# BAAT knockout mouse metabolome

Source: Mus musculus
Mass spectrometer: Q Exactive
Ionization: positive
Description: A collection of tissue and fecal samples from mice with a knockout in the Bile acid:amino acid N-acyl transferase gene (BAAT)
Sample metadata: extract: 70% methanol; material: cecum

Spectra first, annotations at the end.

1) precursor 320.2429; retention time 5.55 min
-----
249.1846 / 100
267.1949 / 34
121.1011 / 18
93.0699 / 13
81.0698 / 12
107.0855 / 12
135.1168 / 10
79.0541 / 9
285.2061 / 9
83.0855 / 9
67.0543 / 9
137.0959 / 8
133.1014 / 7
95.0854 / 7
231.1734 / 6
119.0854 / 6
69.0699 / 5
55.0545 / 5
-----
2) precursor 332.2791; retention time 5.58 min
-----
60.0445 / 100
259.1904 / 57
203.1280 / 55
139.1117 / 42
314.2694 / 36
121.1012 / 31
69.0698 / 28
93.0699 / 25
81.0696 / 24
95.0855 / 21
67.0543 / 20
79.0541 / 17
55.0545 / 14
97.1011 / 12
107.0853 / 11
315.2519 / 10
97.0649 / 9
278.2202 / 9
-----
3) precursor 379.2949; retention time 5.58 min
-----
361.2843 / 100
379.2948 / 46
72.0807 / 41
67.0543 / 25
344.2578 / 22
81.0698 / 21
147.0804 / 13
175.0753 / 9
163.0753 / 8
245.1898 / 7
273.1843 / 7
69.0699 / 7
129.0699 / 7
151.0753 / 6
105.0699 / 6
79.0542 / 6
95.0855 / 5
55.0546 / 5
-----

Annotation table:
1 (320.2429): Likely formula C16H30O5 ([M+NH4]+, ion C16H34NO5+).
Peaks: 55.0545 = C4H7+ | 67.0543 = C5H7+ | 69.0699 = C5H9+ | 79.0541 = C6H7+ | 81.0698 = C6H9+ | 83.0855 = C6H11+ | 93.0699 = C7H9+ | 95.0854 = C7H11+ | 107.0855 = C8H11+ | 119.0854 = C9H11+ | 121.1011 = C9H13+ | 133.1014 = C10H13+ | 135.1168 = C10H15+ | 137.0959 = C9H13O+ | 231.1734 = C16H23O+ loss of H11NO4 | 249.1846 = C16H25O2+ loss of H9NO3 | 267.1949 = C16H27O3+ loss of 2 H2O + NH3 | 285.2061 = C16H29O4+ loss of H2O + NH3
2 (332.2791): Ion formula C18H38NO4+; adduct and structure open. Likely class: Fatty Acyls.
Peaks: 55.0545 = C4H7+ | 60.0445 = C2H6NO+ | 67.0543 = C5H7+ | 69.0698 = C5H9+ | 79.0541 = C6H7+ | 81.0696 = C6H9+ | 93.0699 = C7H9+ | 95.0855 = C7H11+ | 97.0649 = C6H9O+ | 97.1011 = C7H13+ | 107.0853 = C8H11+ | 121.1012 = C9H13+ | 139.1117 = C9H15O+ | 203.1280 = C10H19O4+ | 259.1904 = C14H27O4+ loss of C4H11N | 314.2694 = C18H36NO3+ loss of H2O | 315.2519 = C18H35O4+ loss of NH3
3 (379.2949): Likely formula C22H38N2O3 ([M+H]+, ion C22H39N2O3+). (p = 0.74).
Peaks: 55.0546 = C4H7+ | 67.0543 = C5H7+ | 69.0699 = C5H9+ | 72.0807 = C4H10N+ | 79.0542 = C6H7+ | 81.0698 = C6H9+ | 95.0855 = C7H11+ | 105.0699 = C8H9+ | 129.0699 = C10H9+ | 147.0804 = C10H11O+ | 151.0753 = C9H11O2+ | 163.0753 = C10H11O2+ | 175.0753 = C11H11O2+ | 245.1898 = C17H25O+ | 344.2578 = C22H34NO2+ loss of H2O + NH3 | 361.2843 = C22H37N2O2+ loss of H2O | 379.2948 = C22H39N2O3+ precursor
